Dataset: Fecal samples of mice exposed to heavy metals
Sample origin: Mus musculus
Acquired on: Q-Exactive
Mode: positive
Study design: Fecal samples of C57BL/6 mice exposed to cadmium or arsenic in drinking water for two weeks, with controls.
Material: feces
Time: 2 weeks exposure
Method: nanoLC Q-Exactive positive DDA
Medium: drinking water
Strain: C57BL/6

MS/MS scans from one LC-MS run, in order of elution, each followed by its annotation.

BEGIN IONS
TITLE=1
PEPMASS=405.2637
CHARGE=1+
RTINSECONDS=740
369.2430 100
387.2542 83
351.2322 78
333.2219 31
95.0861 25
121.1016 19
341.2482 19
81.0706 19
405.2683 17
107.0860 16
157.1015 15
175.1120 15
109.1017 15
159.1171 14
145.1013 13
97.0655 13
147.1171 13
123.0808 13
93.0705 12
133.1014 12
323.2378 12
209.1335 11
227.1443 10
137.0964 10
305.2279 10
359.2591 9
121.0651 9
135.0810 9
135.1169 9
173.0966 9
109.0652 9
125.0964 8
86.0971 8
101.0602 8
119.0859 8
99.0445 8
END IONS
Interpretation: Ion C24H37O5+, likely [M+H]+ of C24H36O5; structure open. Likely class: Steroids and steroid derivatives. Confidence 0.83.
Fragment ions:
- 81.0706 C6H9+
- 93.0705 C7H9+
- 95.0861 C7H11+
- 97.0655 C6H9O+
- 99.0445 C5H7O2+
- 101.0602 C5H9O2+
- 107.0860 C8H11+
- 109.0652 C7H9O+
- 109.1017 C8H13+
- 119.0859 C9H11+
- 121.0651 C8H9O+
- 121.1016 C9H13+
- 123.0808 C8H11O+
- 125.0964 C8H13O+
- 133.1014 C10H13+
- 135.0810 C9H11O+
- 135.1169 C10H15+
- 137.0964 C9H13O+
- 145.1013 C11H13+
- 147.1171 C11H15+
- 157.1015 C12H13+
- 159.1171 C12H15+
- 173.0966 C12H13O+
- 175.1120 C12H15O+
- 209.1335 C16H17+
- 227.1443 C16H19O+
- 305.2279 C23H29+
- 323.2378 C23H31O+ loss of CH6O4
- 333.2219 C24H29O+ loss of H8O4
- 341.2482 C23H33O2+ loss of CH2O2 + H2O
- 351.2322 C24H31O2+ loss of 3 H2O
- 359.2591 C23H35O3+ loss of CH2O2
- 369.2430 C24H33O3+ loss of 2 H2O
- 387.2542 C24H35O4+ loss of H2O
- 405.2683 C24H37O5+ (precursor)
Possible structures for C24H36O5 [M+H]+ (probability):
- 12alpha-hydroxy-3,7-diketocholanic acid, CC(CCC(=O)O)C1CCC2C3C(=O)CC4CC(=O)CCC4(C)C3CC(O)C12C (15%)
- 3alpha,12alpha-Dihydroxy-6-oxo-5beta-chol-7-en-24-oic Acid, CC(CCC(=O)O)C1CCC2C3=CC(=O)C4CC(O)CCC4(C)C3CC(O)C21C (9%)
- 6,7-diketolithocholic acid, CC(CCC(=O)O)C1CCC2C3C(=O)C(=O)C4CC(O)CCC4(C)C3CCC12C (4%)
- 3alpha-Hydroxy-1,7-dioxo-5beta-cholan-24-oic Acid, CC(CCC(=O)O)C1CCC2C3C(=O)CC4CC(O)CC(=O)C4(C)C3CCC12C (4%)
- 2beta,3beta-Dihydroxy-6-oxo-5alpha-chol-7-en-24-oic acid, CC(CCC(=O)O)C1CCC2C3=CC(=O)C4CC(O)C(O)CC4(C)C3CCC21C (3%)
- something else (65%)

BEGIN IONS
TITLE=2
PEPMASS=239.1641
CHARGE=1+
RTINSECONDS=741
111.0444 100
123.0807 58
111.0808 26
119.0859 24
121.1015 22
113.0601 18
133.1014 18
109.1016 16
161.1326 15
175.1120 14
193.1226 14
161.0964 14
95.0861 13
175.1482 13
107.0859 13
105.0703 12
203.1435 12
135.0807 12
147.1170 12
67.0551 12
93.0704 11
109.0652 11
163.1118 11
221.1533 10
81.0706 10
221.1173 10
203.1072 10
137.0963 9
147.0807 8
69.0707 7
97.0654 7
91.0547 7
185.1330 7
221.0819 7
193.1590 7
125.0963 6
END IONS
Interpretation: Ion formula C14H23O3+; adduct and structure open. Confidence 1.00.
Fragment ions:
- 67.0551 C5H7+
- 69.0707 C5H9+
- 81.0706 C6H9+
- 91.0547 C7H7+
- 93.0704 C7H9+
- 95.0861 C7H11+
- 97.0654 C6H9O+
- 105.0703 C8H9+
- 107.0859 C8H11+
- 109.0652 C7H9O+
- 109.1016 C8H13+
- 111.0444 C6H7O2+
- 111.0808 C7H11O+
- 113.0601 C6H9O2+
- 119.0859 C9H11+
- 121.1015 C9H13+
- 123.0807 C8H11O+
- 125.0963 C8H13O+
- 133.1014 C10H13+
- 135.0807 C9H11O+
- 137.0963 C9H13O+
- 147.1170 C11H15+ loss of C3H8O3
- 161.0964 C11H13O+ loss of C3H10O2
- 161.1326 C12H17+ loss of C2H6O3
- 163.1118 C11H15O+ loss of C3H8O2
- 175.1120 C12H15O+ loss of C2H8O2
- 175.1482 C13H19+ loss of CH2O2 + H2O
- 185.1330 C14H17+ loss of 3 H2O
- 193.1226 C12H17O2+ loss of C2H6O
- 193.1590 C13H21O+ loss of CH2O2
- 203.1435 C14H19O+ loss of 2 H2O
- 221.1533 C14H21O2+ loss of H2O

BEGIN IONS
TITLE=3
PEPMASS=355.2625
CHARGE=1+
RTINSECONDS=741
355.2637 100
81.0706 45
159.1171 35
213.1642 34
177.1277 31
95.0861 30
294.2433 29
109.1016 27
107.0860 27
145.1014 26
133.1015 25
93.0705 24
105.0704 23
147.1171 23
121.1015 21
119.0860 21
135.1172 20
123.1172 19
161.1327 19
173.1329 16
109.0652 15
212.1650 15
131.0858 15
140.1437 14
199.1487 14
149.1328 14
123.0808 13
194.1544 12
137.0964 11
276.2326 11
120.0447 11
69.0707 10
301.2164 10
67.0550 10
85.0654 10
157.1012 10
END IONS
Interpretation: Ion formula C24H35O2+; adduct and structure open. Likely class: Steroids and steroid derivatives. Confidence 1.00.
Fragment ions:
- 67.0550 C5H7+
- 69.0707 C5H9+
- 81.0706 C6H9+
- 85.0654 C5H9O+
- 93.0705 C7H9+
- 95.0861 C7H11+
- 105.0704 C8H9+
- 107.0860 C8H11+
- 109.0652 C7H9O+
- 109.1016 C8H13+
- 119.0860 C9H11+
- 121.1015 C9H13+
- 123.0808 C8H11O+
- 123.1172 C9H15+
- 131.0858 C10H11+
- 133.1015 C10H13+
- 135.1172 C10H15+
- 137.0964 C9H13O+
- 145.1014 C11H13+
- 147.1171 C11H15+
- 149.1328 C11H17+
- 157.1012 C12H13+
- 159.1171 C12H15+
- 161.1327 C12H17+
- 173.1329 C13H17+
- 177.1277 C12H17O+
- 199.1487 C15H19+
- 213.1642 C16H21+
- 301.2164 C20H29O2+ loss of C4H6
- 355.2637 C24H35O2+ (precursor)

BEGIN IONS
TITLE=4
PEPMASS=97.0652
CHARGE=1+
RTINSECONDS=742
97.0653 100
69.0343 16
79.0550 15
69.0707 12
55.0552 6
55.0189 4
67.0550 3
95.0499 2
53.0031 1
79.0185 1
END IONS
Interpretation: Ion formula C6H9O+; adduct and structure open. Confidence 1.00.
Fragment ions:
- 53.0031 C3HO+ loss of C3H8
- 55.0189 C3H3O+ loss of C3H6
- 55.0552 C4H7+ loss of C2H2O
- 67.0550 C5H7+ loss of CH2O
- 69.0343 C4H5O+ loss of C2H4
- 69.0707 C5H9+ loss of CO
- 79.0550 C6H7+ loss of H2O
- 97.0653 C6H9O+ (precursor)

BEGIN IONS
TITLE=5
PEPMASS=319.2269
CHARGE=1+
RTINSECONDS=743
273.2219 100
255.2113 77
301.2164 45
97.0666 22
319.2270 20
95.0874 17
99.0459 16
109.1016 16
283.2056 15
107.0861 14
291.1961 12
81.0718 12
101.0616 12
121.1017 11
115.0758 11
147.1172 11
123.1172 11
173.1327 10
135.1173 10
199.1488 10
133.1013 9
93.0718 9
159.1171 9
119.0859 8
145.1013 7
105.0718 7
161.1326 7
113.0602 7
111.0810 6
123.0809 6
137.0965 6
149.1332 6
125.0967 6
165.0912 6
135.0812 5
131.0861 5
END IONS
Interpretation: Ion C20H31O3+, likely [M+H]+ of C20H30O3; structure open. Likely class: Prenol lipids. Confidence 0.74.
Fragment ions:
- 107.0861 C8H11+
- 109.1016 C8H13+
- 111.0810 C7H11O+
- 113.0602 C6H9O2+
- 115.0758 C6H11O2+
- 119.0859 C9H11+
- 121.1017 C9H13+
- 123.0809 C8H11O+
- 123.1172 C9H15+
- 125.0967 C8H13O+
- 131.0861 C10H11+
- 133.1013 C10H13+
- 135.0812 C9H11O+
- 135.1173 C10H15+
- 137.0965 C9H13O+
- 145.1013 C11H13+
- 147.1172 C11H15+
- 149.1332 C11H17+
- 159.1171 C12H15+
- 161.1326 C12H17+
- 165.0912 C10H13O2+
- 173.1327 C13H17+
- 199.1488 C15H19+
- 255.2113 C19H27+ loss of CH2O2 + H2O
- 273.2219 C19H29O+ loss of CH2O2
- 283.2056 C20H27O+ loss of 2 H2O
- 291.1961 C18H27O3+ loss of C2H4
- 301.2164 C20H29O2+ loss of H2O
- 319.2270 C20H31O3+ (precursor)
Possible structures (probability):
- Isosteviol, CC12CCC3C(CCC4C(C)(C(=O)O)CCCC34C)(CC1=O)C2 as [M+H]+ (12%)
- Steviol, C=C1CC23CCC4C(C)(C(=O)O)CCCC4(C)C2CCC1(O)C3 as [M+H]+ (9%)
- C=C1CCC2C(C)(C(=O)O)CCCC2(C)C1CCC(=CCO)CO as [M+H-H2O]+ (7%)
- CC(C)C1=CC2(O)CCC3C(C)(C)CCCC34C(=O)OC24CC1 as [M+H]+ (5%)
- something else (67%)

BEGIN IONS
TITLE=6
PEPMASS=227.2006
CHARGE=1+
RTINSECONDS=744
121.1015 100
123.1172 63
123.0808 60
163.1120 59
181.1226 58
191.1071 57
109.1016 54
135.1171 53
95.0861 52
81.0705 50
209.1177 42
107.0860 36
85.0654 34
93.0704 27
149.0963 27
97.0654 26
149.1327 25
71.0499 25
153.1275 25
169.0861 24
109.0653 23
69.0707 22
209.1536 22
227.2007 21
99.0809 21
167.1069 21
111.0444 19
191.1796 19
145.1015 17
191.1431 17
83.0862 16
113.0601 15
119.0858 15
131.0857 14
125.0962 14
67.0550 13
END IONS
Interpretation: Ion C14H27O2+, likely [M+H]+ of C14H26O2; structure open. Likely class: Fatty Acyls. Confidence 0.93.
Fragment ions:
- 67.0550 C5H7+
- 69.0707 C5H9+
- 71.0499 C4H7O+
- 81.0705 C6H9+
- 83.0862 C6H11+
- 85.0654 C5H9O+
- 93.0704 C7H9+
- 95.0861 C7H11+
- 97.0654 C6H9O+
- 99.0809 C6H11O+
- 107.0860 C8H11+
- 109.0653 C7H9O+
- 109.1016 C8H13+
- 113.0601 C6H9O2+
- 119.0858 C9H11+
- 121.1015 C9H13+
- 123.0808 C8H11O+
- 123.1172 C9H15+
- 125.0962 C8H13O+
- 149.1327 C11H17+ loss of C3H10O2
- 153.1275 C10H17O+ loss of C4H10O
- 191.1796 C14H23+ loss of 2 H2O
- 227.2007 C14H27O2+ (precursor)

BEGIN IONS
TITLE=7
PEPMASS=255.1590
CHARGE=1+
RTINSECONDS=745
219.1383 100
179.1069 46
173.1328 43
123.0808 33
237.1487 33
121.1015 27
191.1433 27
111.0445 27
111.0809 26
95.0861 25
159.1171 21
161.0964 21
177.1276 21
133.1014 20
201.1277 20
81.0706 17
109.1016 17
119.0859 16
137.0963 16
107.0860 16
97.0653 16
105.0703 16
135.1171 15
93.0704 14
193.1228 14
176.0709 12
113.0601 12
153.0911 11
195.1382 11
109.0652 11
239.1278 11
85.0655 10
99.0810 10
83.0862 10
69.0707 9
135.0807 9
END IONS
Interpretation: Ion C14H23O4+, likely [M+H]+ of C14H22O4; structure open. Confidence 0.86.
Fragment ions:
- 69.0707 C5H9+
- 81.0706 C6H9+
- 83.0862 C6H11+
- 85.0655 C5H9O+
- 93.0704 C7H9+
- 95.0861 C7H11+
- 97.0653 C6H9O+
- 99.0810 C6H11O+
- 105.0703 C8H9+
- 107.0860 C8H11+
- 109.0652 C7H9O+
- 109.1016 C8H13+
- 111.0445 C6H7O2+
- 111.0809 C7H11O+
- 113.0601 C6H9O2+
- 119.0859 C9H11+
- 121.1015 C9H13+
- 123.0808 C8H11O+
- 133.1014 C10H13+
- 135.0807 C9H11O+
- 135.1171 C10H15+
- 137.0963 C9H13O+
- 153.0911 C9H13O2+
- 159.1171 C12H15+ loss of C2H8O4
- 161.0964 C11H13O+ loss of C3H10O3
- 173.1328 C13H17+ loss of CH6O4
- 177.1276 C12H17O+ loss of C2H6O3
- 179.1069 C11H15O2+ loss of C3H8O2
- 191.1433 C13H19O+ loss of CH2O2 + H2O
- 193.1228 C12H17O2+ loss of C2H6O2
- 195.1382 C12H19O2+ loss of C2H4O2
- 201.1277 C14H17O+ loss of 3 H2O
- 219.1383 C14H19O2+ loss of 2 H2O
- 237.1487 C14H21O3+ loss of H2O
- 239.1278 C13H19O4+ loss of CH4

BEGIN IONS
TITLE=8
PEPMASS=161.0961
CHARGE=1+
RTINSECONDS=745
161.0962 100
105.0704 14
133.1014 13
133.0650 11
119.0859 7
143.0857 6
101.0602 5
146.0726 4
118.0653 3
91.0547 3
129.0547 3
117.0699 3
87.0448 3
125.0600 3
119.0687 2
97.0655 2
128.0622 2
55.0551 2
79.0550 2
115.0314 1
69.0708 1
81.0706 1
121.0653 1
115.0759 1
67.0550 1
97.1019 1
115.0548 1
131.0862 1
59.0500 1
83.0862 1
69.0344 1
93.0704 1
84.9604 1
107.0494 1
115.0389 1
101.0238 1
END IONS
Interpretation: Ion formula C11H13O+; adduct and structure open. Confidence 0.99.
Fragment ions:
- 55.0551 C4H7+
- 59.0500 C3H7O+
- 67.0550 C5H7+ loss of C6H6O
- 69.0344 C4H5O+ loss of C7H8
- 69.0708 C5H9+ loss of C6H4O
- 79.0550 C6H7+ loss of C5H6O
- 81.0706 C6H9+ loss of C5H4O
- 91.0547 C7H7+ loss of C4H6O
- 93.0704 C7H9+ loss of C4H4O
- 97.0655 C6H9O+ loss of C5H4
- 105.0704 C8H9+ loss of C3H4O
- 107.0494 C7H7O+ loss of C4H6
- 115.0548 C9H7+ loss of C2H6O
- 117.0699 C9H9+ loss of C2H4O
- 119.0859 C9H11+ loss of C2H2O
- 121.0653 C8H9O+ loss of C3H4
- 128.0622 C10H8+•
- 131.0862 C10H11+ loss of CH2O
- 133.0650 C9H9O+ loss of C2H4
- 133.1014 C10H13+ loss of CO
- 143.0857 C11H11+ loss of H2O
- 146.0726 C10H10O+•
- 161.0962 C11H13O+ (precursor)
